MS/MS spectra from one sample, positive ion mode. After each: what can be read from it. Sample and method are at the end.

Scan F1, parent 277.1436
93.0699 / 10 (C7H9+ loss of C9H12O4), 139.0753 / 10 (C8H11O2+ loss of C8H10O2), 151.0754 / 11 (C9H11O2+ loss of C7H10O2), 165.0911 / 31 (C10H13O2+ loss of C6H8O2), 185.1325 / 9 (C14H17+ loss of C2H4O4), 189.0910 / 29 (C12H13O2+ loss of C4H8O2), 189.1272 / 13 (C13H17O+ loss of C3H4O3), 203.1067 / 20 (C13H15O2+ loss of C3H6O2), 203.1431 / 8 (C14H19O+ loss of C2H2O3), 213.1274 / 16 (C15H17O+ loss of CH2O2 + H2O), 215.1069 / 25 (C14H15O2+ loss of C2H6O2), 217.1224 / 24 (C14H17O2+ loss of C2H4O2), 226.0991 / 10 (C15H14O2+•), 231.1381 / 100 (C15H19O2+ loss of CH2O2), 235.1692 / 9, 241.1224 / 38 (C16H17O2+ loss of 2 H2O), 259.1331 / 77 (C16H19O3+ loss of H2O), 277.1436 / 25 (precursor)
Assignment: Composition C16H21O4+; not identified further. RT = 543 s

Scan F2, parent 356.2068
83.0858 / 5 (C6H11+), 95.0856 / 3, 107.0492 / 3, 117.0547 / 75 (C5H9O3+), 121.0649 / 4 (C8H9O+), 129.0910 / 3, 135.0804 / 3, 147.0439 / 3, 149.0963 / 9 (C10H13O+), 151.0756 / 3, 175.1119 / 4 (C12H15O+ loss of C6H15NO5), 177.0548 / 28 (C10H9O3+ loss of C8H21NO3), 205.1226 / 26 (C13H17O2+ loss of C5H13NO4), 255.0868 / 5 (C12H15O6+ loss of C6H15N), 265.1437 / 42 (C15H21O4+ loss of C3H9NO2), 303.1955 / 3, 321.1704 / 100 (C18H25O5+ loss of H2O + NH3), 321.2023 / 4
Assignment: Likely formula C18H26O6 ([M+NH4]+, ion C18H30NO6+). RT = 543 s

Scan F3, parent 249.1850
119.0854 / 5 (C9H11+ loss of C7H14O2), 131.0854 / 2, 133.1010 / 8, 147.1167 / 8 (C11H15+ loss of C5H10O2), 161.0960 / 40 (C11H13O+ loss of C5H12O), 171.1167 / 3, 173.1323 / 5 (C13H17+ loss of C3H8O2), 175.1116 / 7 (C12H15O+ loss of C4H10O), 185.1323 / 3, 187.1479 / 3, 189.1273 / 6 (C13H17O+ loss of C3H8O), 189.1635 / 8 (C14H21+ loss of C2H4O2), 191.1428 / 9 (C13H19O+ loss of C3H6O), 205.1586 / 3, 207.1380 / 2, 213.1636 / 7 (C16H21+ loss of 2 H2O), 231.1742 / 100 (C16H23O+ loss of H2O), 249.1847 / 52 (precursor)
Assignment: Likely formula C16H24O2 ([M+H]+, ion C16H25O2+). RT = 544 s.
Chance of each structure for C16H24O2 [M+H]+: CC1=C2CC3CC(CO)C(C)C2(CC1=O)C3(C)C 13%; CCCC1CCC2=C(CCC3(C)C2=CCC3O)O1 8%; CC1(C)CCCC2(C)C1=CC(=O)C1(C)OCCC21 4%; none of these 75%

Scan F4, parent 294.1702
93.0699 / 5 (C7H9+), 139.0754 / 7 (C8H11O2+ loss of C8H13NO2), 151.0754 / 6 (C9H11O2+ loss of C7H13NO2), 165.0912 / 20 (C10H13O2+ loss of C6H11NO2), 177.0912 / 5 (C11H13O2+ loss of C5H11NO2), 189.0912 / 16 (C12H13O2+ loss of C4H11NO2), 189.1272 / 7 (C13H17O+ loss of C3H7NO3), 199.1119 / 4 (C14H15O+ loss of C2H9NO3), 203.1068 / 12 (C13H15O2+ loss of C3H9NO2), 213.1276 / 11 (C15H17O+ loss of CH7NO3), 215.1069 / 19 (C14H15O2+ loss of C2H9NO2), 217.1225 / 16 (C14H17O2+ loss of C2H7NO2), 226.0990 / 5, 231.1382 / 100 (C15H19O2+ loss of CH5NO2), 241.1225 / 34 (C16H17O2+ loss of 2 H2O + NH3), 249.1123 / 5 (C14H17O4+ loss of C2H7N), 259.1331 / 96 (C16H19O3+ loss of H2O + NH3), 277.1438 / 95 (C16H21O4+ loss of NH3)
Assignment: Likely formula C16H20O4 ([M+NH4]+, ion C16H24NO4+). RT = 545 s.
Chance of each structure for C16H20O4 [M+NH4]+: CC1=C(C)C(=O)C(CCC2(C)CCC(=O)O2)=C(C)C1=O 24%; CC(=CCC1=C(C)C(=O)C(C)=C(C)C1=O)CCC(=O)O 16%; none of these 60%

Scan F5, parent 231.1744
105.0699 / 4 (C8H9+ loss of C8H14O), 119.0855 / 5 (C9H11+ loss of C7H12O), 133.1012 / 12, 143.0856 / 3, 145.1014 / 3 (C11H13+ loss of C5H10O), 147.1169 / 10 (C11H15+ loss of C5H8O), 157.1013 / 7 (C12H13+ loss of C4H10O), 161.0962 / 75 (C11H13O+ loss of C5H10), 171.1169 / 7 (C13H15+ loss of C3H8O), 173.1328 / 4 (C13H17+ loss of C3H6O), 175.1119 / 11 (C12H15O+ loss of C4H8), 185.1326 / 7 (C14H17+ loss of C2H6O), 187.1481 / 3, 189.1276 / 8 (C13H17O+ loss of C3H6), 203.1433 / 3 (C14H19O+ loss of C2H4), 213.1279 / 7, 213.1636 / 8 (C16H21+ loss of H2O), 231.1747 / 100 (precursor)
Assignment: Composition C16H23O+; not identified further. RT = 546 s

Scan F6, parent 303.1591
81.0701 / 2, 95.0856 / 2, 157.1015 / 2, 171.1169 / 3, 187.0757 / 2, 197.1325 / 2, 199.1118 / 7 (C14H15O+ loss of C4H8O3), 211.1483 / 3, 212.1558 / 2, 213.1639 / 6 (C16H21+ loss of C2H2O4), 225.1275 / 6 (C16H17O+ loss of C2H6O3), 239.1433 / 5 (C17H19O+ loss of CH2O2 + H2O), 240.1510 / 12 (C17H20O+•), 243.1380 / 2, 257.1538 / 14 (C17H21O2+ loss of CH2O2), 285.1488 / 82 (C18H21O3+ loss of H2O), 285.1824 / 4, 303.1595 / 100 (precursor)
Assignment: Composition C18H23O4+; not identified further. RT = 546 s

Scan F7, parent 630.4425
103.0754 / 13 (C5H11O2+), 115.0754 / 2, 117.0547 / 4, 117.0911 / 11 (C6H13O2+), 131.0704 / 100 (C6H11O3+), 175.1331 / 5 (C9H19O3+), 189.1122 / 5 (C9H17O4+), 233.1750 / 1, 247.1543 / 2
Assignment: Likely formula C30H60O12 ([M+NH4]+, ion C30H64NO12+). RT = 547 s.
Chance of each structure for C30H60O12 [M+NH4]+: CC(O)COC(C)COC(C)COC(C)COC(C)COC(C)COC(C)COC(C)COC(C)COC(C)C(=O)O (in silico) 9%; CC(O)COC(C)COC(C)COC(C)COC(C)COC(C)COC(C)COC(C)COC(C)COCCC(=O)O 6%; none of these 85%

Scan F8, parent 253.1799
81.0701 / 49 (C6H9+ loss of C9H16O3), 93.0700 / 35 (C7H9+ loss of C8H16O3), 95.0856 / 54 (C7H11+ loss of C8H14O3), 107.0856 / 45 (C8H11+ loss of C7H14O3), 109.1013 / 57 (C8H13+ loss of C7H12O3), 119.0856 / 60 (C9H11+ loss of C6H14O3), 121.1013 / 90 (C9H13+ loss of C6H12O3), 127.0755 / 36 (C7H11O2+ loss of C8H14O), 133.1013 / 56, 159.1169 / 38 (C12H15+ loss of C3H10O3), 165.0911 / 35 (C10H13O2+ loss of C5H12O), 175.1483 / 56 (C13H19+ loss of C2H6O3), 189.1639 / 41 (C14H21+ loss of CH2O2 + H2O), 207.1381 / 100 (C13H19O2+ loss of C2H6O), 217.1589 / 71 (C15H21O+ loss of 2 H2O), 235.1332 / 74, 235.1697 / 97 (C15H23O2+ loss of H2O), 253.1813 / 39 (precursor)
Assignment: Likely formula C15H24O3 ([M+H]+, ion C15H25O3+). RT = 548 s.
Chance of each structure for C15H24O3 [M+H]+: 7-methylidene-10-oxo-4-propan-2-ylundec-5-enoic acid, C=C(C=CC(CCC(=O)O)C(C)C)CCC(C)=O 6%; tricinonoic acid, C=C(C=CC(CCC(C)=O)C(C)C)CCC(=O)O 5%; none of these 89%

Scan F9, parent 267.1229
81.0701 / 8 (C6H9+ loss of C8H10O5), 93.0700 / 7 (C7H9+ loss of C7H10O5), 95.0857 / 10 (C7H11+ loss of C7H8O5), 98.9843 / 21, 107.0857 / 7 (C8H11+ loss of C6H8O5), 109.0649 / 7 (C7H9O+ loss of C7H10O4), 109.1012 / 8 (C8H13+ loss of C6H6O5), 119.0857 / 8 (C9H11+ loss of C5H8O5), 133.1014 / 9, 147.1169 / 8 (C11H15+ loss of C3H4O5), 165.0549 / 11 (C9H9O3+ loss of C5H10O2), 205.1225 / 17 (C13H17O2+ loss of CH2O3), 207.1014 / 17 (C12H15O3+ loss of C2H4O2), 223.1329 / 21 (C13H19O3+ loss of CO2), 225.1124 / 100 (C12H17O4+ loss of C2H2O), 249.1125 / 49 (C14H17O4+ loss of H2O), 249.1852 / 9, 267.1234 / 20 (precursor)
Assignment: Composition C14H19O5+; not identified further. RT = 548 s

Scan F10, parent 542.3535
83.0856 / 2, 85.0648 / 3, 87.0442 / 9 (C4H7O2+), 89.0598 / 5 (C4H9O2+), 95.0855 / 3, 97.1013 / 2, 101.0597 / 2, 103.0393 / 3, 103.0754 / 11 (C5H11O2+), 115.0754 / 2, 117.0911 / 8 (C6H13O2+), 131.0704 / 90 (C6H11O3+), 133.0859 / 3, 145.0860 / 100 (C7H13O3+), 175.1334 / 3, 189.1125 / 4, 203.1276 / 3, 542.3536 / 3 (precursor)
Assignment: Likely formula C25H48O11 ([M+NH4]+, ion C25H52NO11+). RT = 549 s

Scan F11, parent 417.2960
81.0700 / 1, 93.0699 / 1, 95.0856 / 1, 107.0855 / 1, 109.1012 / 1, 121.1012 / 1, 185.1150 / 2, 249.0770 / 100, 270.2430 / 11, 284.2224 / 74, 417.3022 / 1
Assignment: Unassigned. RT = 555 s

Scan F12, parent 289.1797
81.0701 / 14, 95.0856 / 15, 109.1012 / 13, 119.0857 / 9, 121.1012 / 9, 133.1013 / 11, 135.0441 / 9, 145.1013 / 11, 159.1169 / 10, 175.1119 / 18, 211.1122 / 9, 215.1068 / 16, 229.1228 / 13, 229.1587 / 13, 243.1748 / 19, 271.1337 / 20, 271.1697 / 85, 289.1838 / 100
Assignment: No annotation. RT = 558 s

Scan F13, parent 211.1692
79.0544 / 3, 81.0701 / 41 (C6H9+ loss of C7H14O2), 83.0857 / 1, 91.0542 / 2, 93.0699 / 3, 95.0856 / 42 (C7H11+ loss of C6H12O2), 105.0699 / 3, 107.0855 / 2, 109.1012 / 7 (C8H13+ loss of C5H10O2), 119.0856 / 5, 121.1012 / 2, 133.1012 / 4, 135.1169 / 10 (C10H15+ loss of C3H8O2), 137.1325 / 100 (C10H17+ loss of C3H6O2), 151.1482 / 7 (C11H19+ loss of C2H4O2), 161.1325 / 13 (C12H17+ loss of CH6O2), 179.1431 / 20 (C12H19O+ loss of CH4O), 211.1690 / 7 (precursor)
Assignment: Composition C13H23O2+; not identified further. RT = 558 s

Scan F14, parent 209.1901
81.0700 / 7 (C6H9+ loss of C8H16O), 83.0856 / 20 (C6H11+ loss of C8H14O), 85.1013 / 13 (C6H13+ loss of C8H12O), 93.0699 / 8 (C7H9+ loss of C7H16O), 95.0855 / 43 (C7H11+ loss of C7H14O), 97.0648 / 9 (C6H9O+ loss of C8H16), 107.0855 / 22 (C8H11+ loss of C6H14O), 109.1012 / 21 (C8H13+ loss of C6H12O), 111.0804 / 12 (C7H11O+ loss of C7H14), 121.1012 / 14 (C9H13+ loss of C5H12O), 125.0961 / 43 (C8H13O+ loss of C6H12), 135.1167 / 38 (C10H15+ loss of C4H10O), 139.1117 / 6 (C9H15O+ loss of C5H10), 151.1481 / 5 (C11H19+ loss of C3H6O), 153.1274 / 89 (C10H17O+ loss of C4H8), 167.1430 / 14 (C11H19O+ loss of C3H6), 191.1793 / 9 (C14H23+ loss of H2O), 209.1900 / 100 (precursor)
Assignment: Composition C14H25O+; not identified further. RT = 562 s

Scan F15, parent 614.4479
75.0443 / 2, 81.0700 / 1, 87.0442 / 4 (C4H7O2+), 87.0806 / 3, 97.0649 / 22 (C6H9O+), 99.0806 / 4, 101.0963 / 3, 115.0755 / 100 (C6H11O2+), 117.0911 / 30 (C6H13O2+), 131.0704 / 1, 133.0859 / 2, 157.1222 / 2, 173.1176 / 4, 175.1330 / 13 (C9H19O3+), 183.1745 / 1, 231.1587 / 1, 233.1751 / 4, 447.3447 / 1
Assignment: Likely formula C30H60O11 ([M+NH4]+, ion C30H64NO11+). Class: Organooxygen compounds. RT = 563 s.
Chance of each structure for C30H60O11 [M+NH4]+: CC(O)COC(C)COC(C)COC(C)COC(C)COC(C)COC(C)COC(C)COC(C)COCC1CO1 (in silico) 14%; CC(CO)OCC(C)OCC(C)OCC(C)OCC(C)OCC(C)OCC(C)OCC(C)OCC(C)OCC1CO1 (in silico) 3%; none of these 83%

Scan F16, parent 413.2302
81.0701 / 4 (C6H9+), 83.0858 / 29 (C6H11+), 89.0599 / 6 (C4H9O2+), 95.0857 / 4 (C7H11+), 98.9843 / 42 (H4O4P+), 101.0962 / 34 (C6H13O+), 109.1012 / 4, 115.0755 / 12 (C6H11O2+), 119.0856 / 3, 121.1012 / 3, 125.0000 / 17 (C2H6O4P+), 143.0106 / 51 (C2H8O5P+), 169.0260 / 4, 187.0368 / 6 (C4H12O6P+), 199.0732 / 28 (C6H16O5P+), 243.0996 / 100 (C8H20O6P+ loss of C10H18O2), 299.1625 / 8 (C12H28O6P+ loss of C6H10O2), 343.1887 / 37 (C14H32O7P+ loss of C4H6O)
Assignment: Likely formula C18H37O8P ([M+H]+, ion C18H38O8P+). Class: Organic phosphoric acids and derivatives. RT = 563 s

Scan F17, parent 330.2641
84.0445 / 2, 98.9842 / 2, 102.0550 / 3, 116.0706 / 86 (C5H10NO2+), 270.2430 / 100 (C16H32NO2+ loss of C2H4O2), 330.2642 / 87 (precursor)
Assignment: Composition C18H36NO4+; not identified further. RT = 564 s

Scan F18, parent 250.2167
83.0857 / 7 (C6H11+ loss of C10H17NO), 93.0700 / 7 (C7H9+ loss of C9H19NO), 95.0856 / 8 (C7H11+ loss of C9H17NO), 107.0856 / 15 (C8H11+ loss of C8H17NO), 109.1013 / 5 (C8H13+ loss of C8H15NO), 121.1013 / 9 (C9H13+ loss of C7H15NO), 124.1122 / 5 (C8H14N+ loss of C8H14O), 135.1169 / 38 (C10H15+ loss of C6H13NO), 138.0915 / 21 (C8H12NO+ loss of C8H16), 149.1326 / 7 (C11H17+ loss of C5H11NO), 152.1435 / 12 (C10H18N+ loss of C6H10O), 153.1276 / 11 (C10H17O+ loss of C6H11N), 166.1591 / 4 (C11H20N+ loss of C5H8O), 191.1795 / 22 (C14H23+ loss of C2H5NO), 208.2063 / 100 (C14H26N+ loss of C2H2O), 209.1902 / 30 (C14H25O+ loss of C2H3N), 232.1783 / 9, 250.2169 / 43 (precursor)
Assignment: Composition C16H28NO+; not identified further. RT = 564 s

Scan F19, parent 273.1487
104.0706 / 2, 129.0698 / 1, 135.0804 / 1, 157.1013 / 11 (C12H13+ loss of C5H8O3), 185.0961 / 2, 227.1433 / 12 (C16H19O+ loss of CH2O2), 227.1783 / 4, 240.1146 / 4, 255.1380 / 100 (C17H19O2+ loss of H2O), 273.1487 / 75 (precursor)
Assignment: Likely formula C17H20O3 ([M+H]+, ion C17H21O3+). RT = 566 s

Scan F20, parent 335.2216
81.0702 / 46 (C6H9+), 95.0856 / 54 (C7H11+), 107.0856 / 40 (C8H11+), 109.1013 / 53 (C8H13+), 119.0857 / 40 (C9H11+), 121.1012 / 39 (C9H13+), 133.1012 / 50, 145.1014 / 38 (C11H13+ loss of C9H18O4), 159.1170 / 34 (C12H15+ loss of C8H16O4), 173.1327 / 60 (C13H17+ loss of C7H14O4), 175.1483 / 34 (C13H19+ loss of C7H12O4), 201.1640 / 37 (C15H21+ loss of C5H10O4), 243.2108 / 36 (C18H27+ loss of C2H4O4), 271.2057 / 100 (C19H27O+ loss of CH2O2 + H2O), 289.2154 / 56, 299.2011 / 58 (C20H27O2+ loss of 2 H2O), 317.2114 / 74 (C20H29O3+ loss of H2O), 335.2202 / 72 (precursor)
Assignment: Likely formula C20H30O4 ([M+H]+, ion C20H31O4+). Class: Prenol lipids. RT = 567 s.
Chance of each structure for C20H30O4 [M+H]+: C=CC1(C)CC(O)C2(CCC3C(C)(C(=O)O)CCCC3(C)C2=O)C1 9%; 8alpha-8-Hydroxy-12-oxo-13-abieten-18-oic acid, CC(C)C1=CC2(O)CCC3C(C)(C(=O)O)CCCC3(C)C2CC1=O 7%; none of these 84%

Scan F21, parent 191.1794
79.0544 / 2, 83.0857 / 16 (C6H11+ loss of C8H12), 91.0543 / 6 (C7H7+ loss of C7H16), 93.0700 / 10 (C7H9+ loss of C7H14), 95.0856 / 5 (C7H11+ loss of C7H12), 97.1012 / 3, 105.0699 / 6 (C8H9+ loss of C6H14), 107.0856 / 25 (C8H11+ loss of C6H12), 109.1012 / 6 (C8H13+ loss of C6H10), 119.0856 / 12 (C9H11+ loss of C5H12), 121.1012 / 30 (C9H13+ loss of C5H10), 123.1169 / 2, 133.1012 / 4, 135.1168 / 100 (C10H15+ loss of C4H8), 145.1013 / 10, 149.1326 / 12 (C11H17+ loss of C3H6), 173.0962 / 6, 191.1794 / 31 (precursor)
Assignment: Composition C14H23+; not identified further. RT = 568 s

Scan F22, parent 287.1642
81.0701 / 4 (C6H9+), 95.0856 / 5 (C7H11+ loss of C11H12O3), 109.1013 / 4 (C8H13+ loss of C10H10O3), 119.0858 / 4 (C9H11+ loss of C9H12O3), 145.1014 / 4 (C11H13+ loss of C7H10O3), 157.1012 / 4 (C12H13+ loss of C6H10O3), 159.1170 / 4 (C12H15+ loss of C6H8O3), 171.1170 / 5 (C13H15+ loss of C5H8O3), 183.1170 / 4 (C14H15+ loss of C4H8O3), 199.1483 / 5 (C15H19+ loss of C3H4O3), 209.1327 / 5 (C16H17+ loss of C2H6O3), 213.1638 / 3 (C16H21+ loss of C2H2O3), 223.1486 / 6 (C17H19+ loss of CH2O2 + H2O), 226.1355 / 7 (C16H18O+•), 227.1433 / 48 (C16H19O+ loss of C2H4O2), 241.1590 / 23 (C17H21O+ loss of CH2O2), 269.1539 / 58 (C18H21O2+ loss of H2O), 287.1652 / 100 (precursor)
Assignment: Composition C18H23O3+; not identified further. RT = 568 s

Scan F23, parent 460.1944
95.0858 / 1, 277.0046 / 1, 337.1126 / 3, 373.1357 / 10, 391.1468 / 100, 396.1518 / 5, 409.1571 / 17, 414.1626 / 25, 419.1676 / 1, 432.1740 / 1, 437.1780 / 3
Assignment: No confident match or formula. RT = 568 s

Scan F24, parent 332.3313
81.0700 / 1, 91.0543 / 47 (C7H7+), 95.0856 / 1, 107.0856 / 1, 119.0855 / 1, 184.0761 / 1, 233.0646 / 1, 240.2688 / 27 (C16H34N+ loss of C7H8), 248.0086 / 2, 248.0286 / 1, 256.2633 / 1, 268.0336 / 1, 288.0403 / 1, 297.1532 / 1, 314.2167 / 1, 332.3316 / 100 (precursor)
Assignment: [M]+ of C23H42N: Benzyl-dimethyl-tetradecylammonium, CCCCCCCCCCCCCC[N+](C)(C)Cc1ccccc1, or an isomer much like it. Class: Benzene and substituted derivatives. RT = 572 s.
Chance of each structure for C23H42N [M]+: Benzyl-dimethyl-tetradecylammonium, CCCCCCCCCCCCCC[N+](C)(C)Cc1ccccc1 97%; none of these 3%

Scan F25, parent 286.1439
84.0809 / 2 (C5H10N+ tetrahydropyridinium (piperidine type)), 86.0965 / 3 (C5H12N+ (piece *N1CCCCC1)), 95.0856 / 2, 104.0707 / 1, 112.0758 / 6 (C6H10NO+ (piece *C(=O)N1CCCCC1)), 115.0542 / 5 (C9H7+ loss of C8H13NO3), 135.0441 / 19 (C8H7O2+ loss of C9H13NO), 142.1227 / 2, 143.0493 / 6 (C10H7O+ loss of C7H13NO2), 151.0995 / 2, 159.0441 / 1 (C10H7O2+ loss of C7H13NO), 171.0443 / 6 (C11H7O2+ loss of C6H13NO), 173.0598 / 4 (C11H9O2+ (piece *C=CC=Cc1ccc2c(c1)OCO2)), 201.0547 / 100 (C12H9O3+ (piece *C(=O)C=CC=Cc1ccc2c(c1)OCO2)), 268.1398 / 2, 268.1715 / 1, 268.3002 / 3, 286.1442 / 65 (precursor)
Assignment: Piperine, C17H19NO3, [M+H]+, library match (level 2). SMILES O=C(C=CC=Cc1ccc2c(c1)OCO2)N1CCCCC1. (Alkaloids and derivatives). RT = 572 s

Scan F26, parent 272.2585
85.1014 / 1 (C6H13+ loss of C10H21NO2), 95.0855 / 1 (C7H11+ loss of C9H23NO2), 104.0707 / 16 (C4H10NO2+ loss of C12H24), 109.1017 / 1, 134.0713 / 1, 196.0757 / 3, 212.2374 / 15 (C14H30N+ loss of C2H4O2), 222.0553 / 1, 231.1384 / 1, 231.1774 / 1, 237.1846 / 1, 240.0653 / 2, 254.1238 / 1, 254.1582 / 1, 254.2475 / 2 (C16H32NO+ loss of H2O), 272.2587 / 100 (precursor)
Assignment: Likely formula C16H33NO2 ([M+H]+, ion C16H34NO2+). Class: Carboxylic acids and derivatives. RT = 573 s.
Chance of each structure for C16H33NO2 [M+H]+: 2-(Dodecyldimethylammonio)acetate, CCCCCCCCCCCC[N+](C)(C)CC(=O)[O-] 21%; methyl 2-(dodecylamino)propanoate, CCCCCCCCCCCCNC(C)C(=O)OC 3%; none of these 76%

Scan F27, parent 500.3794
87.0442 / 5 (C4H7O2+), 89.0598 / 100 (C4H9O2+), 95.0856 / 3, 107.0856 / 2, 109.1013 / 2, 113.1324 / 3, 117.0911 / 6 (C6H13O2+), 119.0857 / 2, 131.0703 / 2, 133.0860 / 63, 177.1124 / 17 (C8H17O4+), 221.1380 / 3, 239.1491 / 8 (C10H23O6+), 245.2103 / 3, 283.1742 / 2, 297.1370 / 3, 371.2279 / 10 (C16H35O9+ loss of C8H19N), 483.3505 / 8
Assignment: Likely formula C24H50O9 ([M+NH4]+, ion C24H54NO9+). Class: Organooxygen compounds. RT = 574 s.
Chance of each structure for C24H50O9 [M+NH4]+: CCCCCCCCOCCOCCOCCOCCOCCOCCOCCOCCO 47%; CCCCC(CC)COCCOCCOCCOCCOCCOCCOCCOCCO 5%; none of these 48%

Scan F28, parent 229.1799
81.0701 / 21 (C6H9+ loss of C7H16O3), 83.0857 / 13 (C6H11+ loss of C7H14O3), 95.0856 / 43 (C7H11+ loss of C6H14O3), 97.1012 / 7 (C7H13+ loss of C6H12O3), 99.0807 / 6 (C6H11O+ loss of C7H14O2), 102.1279 / 9, 109.1013 / 10 (C8H13+ loss of C5H12O3), 123.0805 / 43 (C8H11O+ loss of C5H14O2), 137.1326 / 48 (C10H17+ loss of C3H8O3), 141.0911 / 76 (C8H13O2+ loss of C5H12O), 147.1170 / 6 (C11H15+ loss of C2H10O3), 151.1483 / 9 (C11H19+ loss of C2H6O3), 155.1431 / 100 (C10H19O+ loss of C3H6O2), 169.1587 / 23 (C11H21O+ loss of C2H4O2), 183.1171 / 9, 197.1538 / 92 (C12H21O2+ loss of CH4O), 211.0763 / 7, 211.1120 / 5
Assignment: Likely formula C13H24O3 ([M+H]+, ion C13H25O3+). RT = 575 s

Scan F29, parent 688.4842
85.0650 / 1, 100.0759 / 1, 101.0597 / 2, 101.0961 / 1, 103.0755 / 15 (C5H11O2+), 115.0755 / 4, 117.0553 / 2, 117.0911 / 12 (C6H13O2+), 131.0704 / 100 (C6H11O3+), 175.1329 / 4 (C9H19O3+), 189.1123 / 6 (C9H17O4+), 233.1754 / 1, 247.1547 / 2, 305.1968 / 1, 447.3480 / 1
Assignment: Likely formula C33H66O13 ([M+NH4]+, ion C33H70NO13+). RT = 575 s.
Chance of each structure for C33H66O13 [M+NH4]+: CC(O)COC(C)COC(C)COC(C)COC(C)COC(C)COC(C)COC(C)COC(C)COC(C)COC(C)C(=O)O (in silico) 12%; CC(O)COC(C)COC(C)COC(C)COC(C)COC(C)COC(C)COC(C)COC(C)COC(C)COCCC(=O)O 6%; none of these 82%

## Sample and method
Source given for the study: environmental samples
Acquired on: Q Exactive
Material: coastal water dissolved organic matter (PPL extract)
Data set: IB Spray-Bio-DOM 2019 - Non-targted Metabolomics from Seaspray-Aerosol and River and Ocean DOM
